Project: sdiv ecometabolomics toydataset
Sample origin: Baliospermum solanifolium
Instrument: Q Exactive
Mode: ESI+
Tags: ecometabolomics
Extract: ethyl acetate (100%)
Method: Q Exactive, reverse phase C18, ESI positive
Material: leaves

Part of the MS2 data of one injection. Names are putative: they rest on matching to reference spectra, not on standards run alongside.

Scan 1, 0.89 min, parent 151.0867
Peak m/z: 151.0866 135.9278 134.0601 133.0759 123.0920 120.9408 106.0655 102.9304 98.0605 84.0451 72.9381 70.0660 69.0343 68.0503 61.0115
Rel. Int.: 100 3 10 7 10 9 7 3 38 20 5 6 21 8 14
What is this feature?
Composition C8H11N2O+; not identified further.
Annotated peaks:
  68.0503 = C4H6N+ (C4H5NO lost)
  69.0343 = C4H5O+ (C4H6N2 lost)
  70.0660 = C4H8N+ (C4H3NO lost)
  84.0451 = C4H6NO+ (C4H5N lost)
  98.0605 = C5H8NO+ (C3H3N lost)
  106.0655 = C7H8N+ (CH3NO lost)
  123.0920 = C7H11N2+ (CO lost)
  133.0759 = C8H9N2+ (H2O lost)
  134.0601 = C8H8NO+ (NH3 lost)
  151.0866 = C8H11N2O+ precursor

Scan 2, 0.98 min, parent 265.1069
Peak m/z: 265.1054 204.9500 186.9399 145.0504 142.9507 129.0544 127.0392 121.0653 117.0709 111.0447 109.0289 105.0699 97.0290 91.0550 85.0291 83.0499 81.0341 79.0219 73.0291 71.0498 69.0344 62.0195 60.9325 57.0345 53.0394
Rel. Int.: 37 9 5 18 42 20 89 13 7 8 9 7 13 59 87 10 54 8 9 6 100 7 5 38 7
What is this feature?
Composition C14H17O5+; not identified further.
Annotated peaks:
  53.0394 = C4H5+
  57.0345 = C3H5O+
  69.0344 = C4H5O+ (C10H12O4 lost)
  71.0498 = C4H7O+ (C10H10O4 lost)
  73.0291 = C3H5O2+ (C11H12O3 lost)
  81.0341 = C5H5O+ (C9H12O4 lost)
  83.0499 = C5H7O+ (C9H10O4 lost)
  85.0291 = C4H5O2+ (C10H12O3 lost)
  91.0550 = C7H7+ (C7H10O5 lost)
  97.0290 = C5H5O2+ (C9H12O3 lost)
  105.0699 = C8H9+ (C6H8O5 lost)
  109.0289 = C6H5O2+ (C8H12O3 lost)
  111.0447 = C6H7O2+ (C8H10O3 lost)
  117.0709 = C9H9+ (C5H8O5 lost)
  121.0653 = C8H9O+ (C6H8O4 lost)
  127.0392 = C6H7O3+ (C8H10O2 lost)
  129.0544 = C6H9O3+ (C8H8O2 lost)
  145.0504 = C6H9O4+ (C8H8O lost)
  265.1054 = C14H17O5+ precursor
Candidates, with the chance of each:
  Methyl 2,3-anhydro-4,6-O-benzylidenehexopyranoside, COC1OC2COC(c3ccccc3)OC2C2OC12 as [M+H]+: 0.38
  OCC1OC2OCC(c3ccccc3)OC2C(O)C1O as [M+H-H2O]+: 0.10
  OC1OC2COCC(c3ccccc3)OC2C(O)C1O as [M+H-H2O]+: 0.05
  OC1OC2COC(Cc3ccccc3)OC2C(O)C1O as [M+H-H2O]+ (in silico): 0.04
  not listed: 0.43

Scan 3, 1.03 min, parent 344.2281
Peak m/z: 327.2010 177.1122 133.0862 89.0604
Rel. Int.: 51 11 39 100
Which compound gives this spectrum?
heptaethylene glycol, OCCOCCOCCOCCOCCOCCOCCO; C14H30O8, [M+NH4]+. No standard was run. Likely class: Organooxygen compounds.
Annotated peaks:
  89.0604 = C4H9O2+ (*CCOCCO)
  133.0862 = C6H13O3+ (*CCOCCOCCO)
  177.1122 = C8H17O4+ (*CCOCCOCCOCCO)
Candidates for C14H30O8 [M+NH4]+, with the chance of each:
  heptaethylene glycol, OCCOCCOCCOCCOCCOCCOCCO: 0.95
  not listed: 0.05

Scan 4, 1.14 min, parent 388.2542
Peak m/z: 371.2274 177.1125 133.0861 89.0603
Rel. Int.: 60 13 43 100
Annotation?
Octaethylene glycol, OCCOCCOCCOCCOCCOCCOCCOCCO; C16H34O9, [M+NH4]+. No standard was run. Likely class: Organooxygen compounds.
Annotated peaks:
  89.0603 = C4H9O2+ (*CCOCCO)
  133.0861 = C6H13O3+ (*CCOCCOCCO)
  177.1125 = C8H17O4+ (*CCOCCOCCOCCO)
Candidates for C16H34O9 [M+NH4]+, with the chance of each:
  Octaethylene glycol, OCCOCCOCCOCCOCCOCCOCCOCCO: 0.92
  not listed: 0.08

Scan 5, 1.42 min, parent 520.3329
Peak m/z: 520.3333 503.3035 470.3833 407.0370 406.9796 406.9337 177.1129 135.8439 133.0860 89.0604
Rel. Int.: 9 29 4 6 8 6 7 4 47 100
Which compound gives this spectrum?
undecaethylene glycol, OCCOCCOCCOCCOCCOCCOCCOCCOCCOCCOCCO; C22H46O12, [M+NH4]+. No standard was run.
Annotated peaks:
  89.0604 = C4H9O2+ (*CCOCCO)
  133.0860 = C6H13O3+ (*CCOCCOCCO)
  177.1129 = C8H17O4+ (*CCOCCOCCOCCO)
  520.3333 = C22H50NO12+ precursor
Candidates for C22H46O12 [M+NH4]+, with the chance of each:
  undecaethylene glycol, OCCOCCOCCOCCOCCOCCOCCOCCOCCOCCOCCO: 0.93
  not listed: 0.07

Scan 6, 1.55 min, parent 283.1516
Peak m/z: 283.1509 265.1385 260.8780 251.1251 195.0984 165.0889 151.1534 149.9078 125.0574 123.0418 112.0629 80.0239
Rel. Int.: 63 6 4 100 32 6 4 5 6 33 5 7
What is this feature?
Composition C13H24NaO5+; not identified further.
Annotated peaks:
  123.0418 = C5H8NaO2+ (C8H16O3 lost)
  125.0574 = C5H10NaO2+ (C8H14O3 lost)
  165.0889 = C8H14NaO2+ (C5H10O3 lost)
  251.1251 = C12H20NaO4+ (CH4O lost)
  283.1509 = C13H24NaO5+ precursor

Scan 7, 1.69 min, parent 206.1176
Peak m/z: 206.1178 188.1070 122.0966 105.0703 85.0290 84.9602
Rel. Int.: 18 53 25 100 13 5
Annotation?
Ion C12H16NO2+, likely [M+H]+ of C12H15NO2; structure open.
Annotated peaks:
  85.0290 = C4H5O2+ (C8H11N lost)
  105.0703 = C8H9+ (C4H7NO2 lost)
  122.0966 = C8H12N+ (C4H4O2 lost)
  188.1070 = C12H14NO+ (H2O lost)
  206.1178 = C12H16NO2+ precursor
Candidates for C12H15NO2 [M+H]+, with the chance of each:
  4-oxo-N-(2-phenylethyl)butanamide, O=CCCC(=O)NCCc1ccccc1: 0.47
  not listed: 0.53

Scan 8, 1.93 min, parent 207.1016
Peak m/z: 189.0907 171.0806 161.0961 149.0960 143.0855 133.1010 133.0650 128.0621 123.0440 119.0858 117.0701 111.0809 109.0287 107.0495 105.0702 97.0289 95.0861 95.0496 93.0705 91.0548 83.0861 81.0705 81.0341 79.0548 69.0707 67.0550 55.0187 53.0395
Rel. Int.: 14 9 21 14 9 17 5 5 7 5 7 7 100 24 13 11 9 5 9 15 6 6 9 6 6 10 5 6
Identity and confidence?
Composition C12H15O3+; not identified further.
Annotated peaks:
  53.0395 = C4H5+ (C8H10O3 lost)
  55.0187 = C3H3O+ (C9H12O2 lost)
  67.0550 = C5H7+ (C7H8O3 lost)
  69.0707 = C5H9+ (C7H6O3 lost)
  79.0548 = C6H7+ (C6H8O3 lost)
  81.0341 = C5H5O+ (C7H10O2 lost)
  81.0705 = C6H9+ (C6H6O3 lost)
  83.0861 = C6H11+ (C6H4O3 lost)
  91.0548 = C7H7+ (C5H8O3 lost)
  93.0705 = C7H9+ (C5H6O3 lost)
  95.0496 = C6H7O+ (C6H8O2 lost)
  95.0861 = C7H11+ (C5H4O3 lost)
  97.0289 = C5H5O2+ (C7H10O lost)
  105.0702 = C8H9+ (C4H6O3 lost)
  107.0495 = C7H7O+ (C5H8O2 lost)
  109.0287 = C6H5O2+ (C6H10O lost)
  111.0809 = C7H11O+ (C5H4O2 lost)
  117.0701 = C9H9+ (C3H6O3 lost)
  119.0858 = C9H11+ (C3H4O3 lost)
  123.0440 = C7H7O2+ (C5H8O lost)
  133.0650 = C9H9O+ (C3H6O2 lost)
  133.1010 = C10H13+ (C2H2O3 lost)
  143.0855 = C11H11+ (CH2O2 + H2O lost)
  149.0960 = C10H13O+ (C2H2O2 lost)
  161.0961 = C11H13O+ (CH2O2 lost)
  171.0806 = C12H11O+ (2 H2O lost)
  189.0907 = C12H13O2+ (H2O lost)

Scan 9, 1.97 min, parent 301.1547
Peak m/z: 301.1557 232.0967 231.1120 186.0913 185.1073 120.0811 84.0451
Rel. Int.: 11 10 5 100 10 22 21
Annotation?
Composition C17H21N2O3+; not identified further.
Annotated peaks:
  84.0451 = C4H6NO+
  120.0811 = C8H10N+ (C9H11NO3 lost)
  185.1073 = C12H13N2+ (C5H8O3 lost)
  186.0913 = C12H12NO+ (C5H9NO2 lost)
  232.0967 = C13H14NO3+ (C4H7N lost)
  301.1557 = C17H21N2O3+ precursor

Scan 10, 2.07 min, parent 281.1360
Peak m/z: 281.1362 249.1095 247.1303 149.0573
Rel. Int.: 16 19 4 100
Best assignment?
Composition C13H22NaO5+; not identified further. This ion alone may not settle the call.
Annotated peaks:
  149.0573 = C7H10NaO2+ (C6H12O3 lost)
  281.1362 = C13H22NaO5+ precursor

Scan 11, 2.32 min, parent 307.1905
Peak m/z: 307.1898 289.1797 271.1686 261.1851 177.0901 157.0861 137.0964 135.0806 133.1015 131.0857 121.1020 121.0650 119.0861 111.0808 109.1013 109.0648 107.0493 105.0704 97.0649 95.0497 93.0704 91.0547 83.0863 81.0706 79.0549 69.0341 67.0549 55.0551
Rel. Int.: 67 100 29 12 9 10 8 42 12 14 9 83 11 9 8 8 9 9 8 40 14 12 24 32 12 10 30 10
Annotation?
Composition C18H27O4+; not identified further.
Annotated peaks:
  55.0551 = C4H7+
  67.0549 = C5H7+
  69.0341 = C4H5O+
  79.0549 = C6H7+
  81.0706 = C6H9+
  83.0863 = C6H11+
  91.0547 = C7H7+
  93.0704 = C7H9+
  95.0497 = C6H7O+
  97.0649 = C6H9O+
  105.0704 = C8H9+
  107.0493 = C7H7O+
  109.0648 = C7H9O+ (C11H18O3 lost)
  109.1013 = C8H13+ (C10H14O4 lost)
  111.0808 = C7H11O+ (C11H16O3 lost)
  119.0861 = C9H11+ (C9H16O4 lost)
  121.0650 = C8H9O+ (C10H18O3 lost)
  121.1020 = C9H13+ (C9H14O4 lost)
  131.0857 = C10H11+ (C8H16O4 lost)
  133.1015 = C10H13+ (C8H14O4 lost)
  135.0806 = C9H11O+ (C9H16O3 lost)
  137.0964 = C9H13O+ (C9H14O3 lost)
  157.0861 = C8H13O3+ (C10H14O lost)
  261.1851 = C17H25O2+ (CH2O2 lost)
  289.1797 = C18H25O3+ (H2O lost)
  307.1898 = C18H27O4+ precursor

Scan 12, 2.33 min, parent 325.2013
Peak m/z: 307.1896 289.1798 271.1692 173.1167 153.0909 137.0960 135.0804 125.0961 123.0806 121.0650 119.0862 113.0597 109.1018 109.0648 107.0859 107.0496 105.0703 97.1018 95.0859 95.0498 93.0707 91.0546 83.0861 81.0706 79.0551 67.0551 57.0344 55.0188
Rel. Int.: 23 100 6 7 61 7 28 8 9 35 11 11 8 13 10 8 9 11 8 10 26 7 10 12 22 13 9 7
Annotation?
Composition C18H29O5+; not identified further.
Annotated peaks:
  55.0188 = C3H3O+
  57.0344 = C3H5O+
  67.0551 = C5H7+
  79.0551 = C6H7+
  81.0706 = C6H9+
  83.0861 = C6H11+
  91.0546 = C7H7+
  93.0707 = C7H9+
  95.0498 = C6H7O+
  95.0859 = C7H11+
  97.1018 = C7H13+
  105.0703 = C8H9+
  107.0496 = C7H7O+
  107.0859 = C8H11+
  109.0648 = C7H9O+
  109.1018 = C8H13+
  113.0597 = C6H9O2+
  119.0862 = C9H11+
  121.0650 = C8H9O+
  123.0806 = C8H11O+
  125.0961 = C8H13O+
  135.0804 = C9H11O+ (C9H18O4 lost)
  137.0960 = C9H13O+ (C9H16O4 lost)
  153.0909 = C9H13O2+ (C9H16O3 lost)
  271.1692 = C18H23O2+ (3 H2O lost)
  289.1798 = C18H25O3+ (2 H2O lost)

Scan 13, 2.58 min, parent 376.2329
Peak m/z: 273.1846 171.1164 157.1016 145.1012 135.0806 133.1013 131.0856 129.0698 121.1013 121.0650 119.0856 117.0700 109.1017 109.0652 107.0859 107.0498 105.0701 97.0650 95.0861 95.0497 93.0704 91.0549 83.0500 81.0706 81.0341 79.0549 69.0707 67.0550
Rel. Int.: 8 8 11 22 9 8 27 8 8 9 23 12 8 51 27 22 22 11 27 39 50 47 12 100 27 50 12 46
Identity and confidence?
Ion C18H34NO7+, likely [M+NH4]+ of C18H30O7; structure open.
Annotated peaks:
  67.0550 = C5H7+
  69.0707 = C5H9+
  79.0549 = C6H7+
  81.0341 = C5H5O+
  81.0706 = C6H9+
  83.0500 = C5H7O+
  91.0549 = C7H7+
  93.0704 = C7H9+
  95.0497 = C6H7O+
  95.0861 = C7H11+
  97.0650 = C6H9O+
  105.0701 = C8H9+
  107.0498 = C7H7O+
  107.0859 = C8H11+
  109.0652 = C7H9O+
  109.1017 = C8H13+
  117.0700 = C9H9+
  119.0856 = C9H11+
  121.0650 = C8H9O+
  121.1013 = C9H13+
  129.0698 = C10H9+
  131.0856 = C10H11+
  133.1013 = C10H13+
  135.0806 = C9H11O+
  145.1012 = C11H13+
  157.1016 = C12H13+
  171.1164 = C13H15+

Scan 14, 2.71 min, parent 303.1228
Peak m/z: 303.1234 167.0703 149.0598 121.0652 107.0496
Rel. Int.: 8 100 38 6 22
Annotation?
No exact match. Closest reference: Epiafzelechin Trimethyl Ether, COc1ccc(C2Oc3cc(OC)cc(OC)c3CC2O)cc1 ([M+H]+ 317.1384), shifted by -14.0157 (-CH2). Ion C17H19O5+, neutral C17H18O5. Most simply one CH2 fewer (demethylated form or lower homolog), position undetermined. The scaffold is a hypothesis.
Annotated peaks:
  107.0496 = C7H7O+ (C10H12O4 lost)
  121.0652 = C8H9O+ (C9H10O4 lost)
  149.0598 = C9H9O2+ (C8H10O3 lost)
  167.0703 = C9H11O3+ (C8H8O2 lost)
  303.1234 = C17H19O5+ precursor

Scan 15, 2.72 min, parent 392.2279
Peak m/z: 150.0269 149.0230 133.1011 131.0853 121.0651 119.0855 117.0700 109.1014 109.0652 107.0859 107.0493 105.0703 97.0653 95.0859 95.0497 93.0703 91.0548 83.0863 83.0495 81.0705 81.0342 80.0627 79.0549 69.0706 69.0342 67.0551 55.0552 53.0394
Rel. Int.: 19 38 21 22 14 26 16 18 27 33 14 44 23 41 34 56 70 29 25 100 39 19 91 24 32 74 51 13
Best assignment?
Ion C18H34NO8+, likely [M+NH4]+ of C18H30O8; structure open.
Annotated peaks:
  53.0394 = C4H5+
  55.0552 = C4H7+
  67.0551 = C5H7+
  69.0342 = C4H5O+
  69.0706 = C5H9+
  79.0549 = C6H7+
  81.0342 = C5H5O+
  81.0705 = C6H9+
  83.0495 = C5H7O+
  83.0863 = C6H11+
  91.0548 = C7H7+
  93.0703 = C7H9+
  95.0497 = C6H7O+
  95.0859 = C7H11+
  97.0653 = C6H9O+
  105.0703 = C8H9+
  107.0493 = C7H7O+
  107.0859 = C8H11+
  109.0652 = C7H9O+
  109.1014 = C8H13+
  117.0700 = C9H9+
  119.0855 = C9H11+
  121.0651 = C8H9O+
  131.0853 = C10H11+
  133.1011 = C10H13+
  149.0230 = C8H5O3+

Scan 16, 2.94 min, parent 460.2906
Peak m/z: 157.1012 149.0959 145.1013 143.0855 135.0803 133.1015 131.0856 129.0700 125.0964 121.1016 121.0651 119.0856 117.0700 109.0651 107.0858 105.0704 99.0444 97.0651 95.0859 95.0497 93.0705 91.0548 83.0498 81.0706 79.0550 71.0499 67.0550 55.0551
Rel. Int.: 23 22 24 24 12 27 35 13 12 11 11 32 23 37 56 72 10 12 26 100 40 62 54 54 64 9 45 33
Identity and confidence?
Ion C23H42NO8+, likely [M+NH4]+ of C23H38O8; structure open.
Annotated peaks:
  55.0551 = C4H7+
  67.0550 = C5H7+
  71.0499 = C4H7O+
  79.0550 = C6H7+
  81.0706 = C6H9+
  83.0498 = C5H7O+
  91.0548 = C7H7+
  93.0705 = C7H9+
  95.0497 = C6H7O+
  95.0859 = C7H11+
  97.0651 = C6H9O+
  99.0444 = C5H7O2+
  105.0704 = C8H9+
  107.0858 = C8H11+
  109.0651 = C7H9O+
  117.0700 = C9H9+
  119.0856 = C9H11+
  121.0651 = C8H9O+
  121.1016 = C9H13+
  125.0964 = C8H13O+
  129.0700 = C10H9+
  131.0856 = C10H11+
  133.1015 = C10H13+
  135.0803 = C9H11O+
  143.0855 = C11H11+
  145.1013 = C11H13+
  149.0959 = C10H13O+
  157.1012 = C12H13+

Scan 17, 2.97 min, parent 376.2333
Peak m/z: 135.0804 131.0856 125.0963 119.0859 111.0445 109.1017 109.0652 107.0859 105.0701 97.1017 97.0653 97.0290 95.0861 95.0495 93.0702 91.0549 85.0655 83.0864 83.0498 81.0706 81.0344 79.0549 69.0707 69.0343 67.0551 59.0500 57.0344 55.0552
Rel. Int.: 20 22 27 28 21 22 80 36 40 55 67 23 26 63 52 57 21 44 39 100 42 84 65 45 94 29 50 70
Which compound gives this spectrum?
Ion C18H34NO7+, likely [M+NH4]+ of C18H30O7; structure open.
Annotated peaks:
  55.0552 = C4H7+
  57.0344 = C3H5O+
  59.0500 = C3H7O+
  67.0551 = C5H7+
  69.0343 = C4H5O+
  69.0707 = C5H9+
  79.0549 = C6H7+
  81.0344 = C5H5O+
  81.0706 = C6H9+
  83.0498 = C5H7O+
  83.0864 = C6H11+
  85.0655 = C5H9O+
  91.0549 = C7H7+
  93.0702 = C7H9+
  95.0495 = C6H7O+
  95.0861 = C7H11+
  97.0290 = C5H5O2+
  97.0653 = C6H9O+
  97.1017 = C7H13+
  105.0701 = C8H9+
  107.0859 = C8H11+
  109.0652 = C7H9O+
  109.1017 = C8H13+
  111.0445 = C6H7O2+
  119.0859 = C9H11+
  125.0963 = C8H13O+
  131.0856 = C10H11+
  135.0804 = C9H11O+

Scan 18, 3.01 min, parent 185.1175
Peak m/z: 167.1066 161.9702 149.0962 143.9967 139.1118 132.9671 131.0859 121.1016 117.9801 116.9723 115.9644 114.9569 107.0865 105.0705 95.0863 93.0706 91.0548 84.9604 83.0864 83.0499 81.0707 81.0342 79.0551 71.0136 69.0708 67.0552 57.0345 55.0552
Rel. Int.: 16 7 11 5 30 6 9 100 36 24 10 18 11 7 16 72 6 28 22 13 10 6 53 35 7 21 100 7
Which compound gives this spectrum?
Composition C10H17O3+; not identified further.
Annotated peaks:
  55.0552 = C4H7+ (C6H10O3 lost)
  57.0345 = C3H5O+ (C7H12O2 lost)
  67.0552 = C5H7+ (C5H10O3 lost)
  69.0708 = C5H9+ (C5H8O3 lost)
  71.0136 = C3H3O2+ (C7H14O lost)
  79.0551 = C6H7+ (C4H10O3 lost)
  81.0342 = C5H5O+ (C5H12O2 lost)
  81.0707 = C6H9+ (C4H8O3 lost)
  83.0499 = C5H7O+ (C5H10O2 lost)
  83.0864 = C6H11+ (C4H6O3 lost)
  91.0548 = C7H7+ (C3H10O3 lost)
  93.0706 = C7H9+ (C3H8O3 lost)
  95.0863 = C7H11+ (C3H6O3 lost)
  105.0705 = C8H9+ (C2H8O3 lost)
  107.0865 = C8H11+ (C2H6O3 lost)
  121.1016 = C9H13+ (CH2O2 + H2O lost)
  131.0859 = C10H11+ (3 H2O lost)
  139.1118 = C9H15O+ (CH2O2 lost)
  149.0962 = C10H13O+ (2 H2O lost)
  167.1066 = C10H15O2+ (H2O lost)

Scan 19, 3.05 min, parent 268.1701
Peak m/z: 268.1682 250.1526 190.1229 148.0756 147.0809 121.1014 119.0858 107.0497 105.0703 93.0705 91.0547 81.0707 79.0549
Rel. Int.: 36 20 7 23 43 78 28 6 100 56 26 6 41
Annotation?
Ion C18H22NO+, likely [M+H]+ of C18H21NO; structure open.
Annotated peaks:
  79.0549 = C6H7+ (C12H15NO lost)
  81.0707 = C6H9+ (C12H13NO lost)
  91.0547 = C7H7+ (C11H15NO lost)
  93.0705 = C7H9+ (C11H13NO lost)
  105.0703 = C8H9+ (C10H13NO lost)
  107.0497 = C7H7O+ (C11H15N lost)
  119.0858 = C9H11+ (C9H11NO lost)
  121.1014 = C9H13+ (C9H9NO lost)
  147.0809 = C10H11O+ (C8H11N lost)
  148.0756 = C9H10NO+ (C9H12 lost)
  190.1229 = C12H16NO+ (C6H6 lost)
  268.1682 = C18H22NO+ precursor

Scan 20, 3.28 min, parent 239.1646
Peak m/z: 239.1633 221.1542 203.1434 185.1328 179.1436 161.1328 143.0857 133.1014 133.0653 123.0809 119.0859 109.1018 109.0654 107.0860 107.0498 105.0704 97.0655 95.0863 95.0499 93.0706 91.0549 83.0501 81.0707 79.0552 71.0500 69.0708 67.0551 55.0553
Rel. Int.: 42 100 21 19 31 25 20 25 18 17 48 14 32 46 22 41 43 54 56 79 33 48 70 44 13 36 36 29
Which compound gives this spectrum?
Composition C14H23O3+; not identified further.
Annotated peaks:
  55.0553 = C4H7+ (C10H16O3 lost)
  67.0551 = C5H7+ (C9H16O3 lost)
  69.0708 = C5H9+ (C9H14O3 lost)
  71.0500 = C4H7O+ (C10H16O2 lost)
  79.0552 = C6H7+ (C8H16O3 lost)
  81.0707 = C6H9+ (C8H14O3 lost)
  83.0501 = C5H7O+ (C9H16O2 lost)
  91.0549 = C7H7+ (C7H16O3 lost)
  93.0706 = C7H9+ (C7H14O3 lost)
  95.0499 = C6H7O+ (C8H16O2 lost)
  95.0863 = C7H11+ (C7H12O3 lost)
  97.0655 = C6H9O+ (C8H14O2 lost)
  105.0704 = C8H9+ (C6H14O3 lost)
  107.0498 = C7H7O+ (C7H16O2 lost)
  107.0860 = C8H11+ (C6H12O3 lost)
  109.0654 = C7H9O+ (C7H14O2 lost)
  109.1018 = C8H13+ (C6H10O3 lost)
  119.0859 = C9H11+ (C5H12O3 lost)
  123.0809 = C8H11O+ (C6H12O2 lost)
  133.1014 = C10H13+ (C4H10O3 lost)
  143.0857 = C11H11+ (C3H12O3 lost)
  161.1328 = C12H17+ (C2H6O3 lost)
  179.1436 = C12H19O+ (C2H4O2 lost)
  185.1328 = C14H17+ (3 H2O lost)
  203.1434 = C14H19O+ (2 H2O lost)
  221.1542 = C14H21O2+ (H2O lost)
  239.1633 = C14H23O3+ precursor

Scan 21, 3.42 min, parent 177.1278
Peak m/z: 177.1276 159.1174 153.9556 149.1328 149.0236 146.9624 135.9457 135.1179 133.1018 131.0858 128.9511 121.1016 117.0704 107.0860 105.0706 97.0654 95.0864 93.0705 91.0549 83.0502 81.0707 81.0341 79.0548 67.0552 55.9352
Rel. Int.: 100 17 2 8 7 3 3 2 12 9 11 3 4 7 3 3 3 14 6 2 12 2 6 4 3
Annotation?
Composition C12H17O+; not identified further.
Annotated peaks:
  67.0552 = C5H7+ (C7H10O lost)
  79.0548 = C6H7+ (C6H10O lost)
  81.0341 = C5H5O+ (C7H12 lost)
  81.0707 = C6H9+ (C6H8O lost)
  83.0502 = C5H7O+ (C7H10 lost)
  91.0549 = C7H7+ (C5H10O lost)
  93.0705 = C7H9+ (C5H8O lost)
  95.0864 = C7H11+ (C5H6O lost)
  97.0654 = C6H9O+ (C6H8 lost)
  105.0706 = C8H9+ (C4H8O lost)
  107.0860 = C8H11+ (C4H6O lost)
  117.0704 = C9H9+ (C3H8O lost)
  121.1016 = C9H13+ (C3H4O lost)
  131.0858 = C10H11+ (C2H6O lost)
  133.1018 = C10H13+ (C2H4O lost)
  135.1179 = C10H15+ (C2H2O lost)
  149.1328 = C11H17+ (CO lost)
  159.1174 = C12H15+ (H2O lost)
  177.1276 = C12H17O+ precursor

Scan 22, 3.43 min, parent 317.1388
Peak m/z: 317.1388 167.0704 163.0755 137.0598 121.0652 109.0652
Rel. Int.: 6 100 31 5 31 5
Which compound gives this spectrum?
Level 2: Epiafzelechin Trimethyl Ether | C18H20O5 | [M+H]+ | COc1ccc(C2Oc3cc(OC)cc(OC)c3CC2O)cc1.
Annotated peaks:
  121.0652 = C8H9O+ methoxybenzyl
  137.0598 = C8H9O2+ (C10H12O3 lost)
  163.0755 = C10H11O2+ (C8H10O3 lost)
  167.0704 = C9H11O3+ (C9H10O2 lost)
  317.1388 = C18H21O5+ precursor
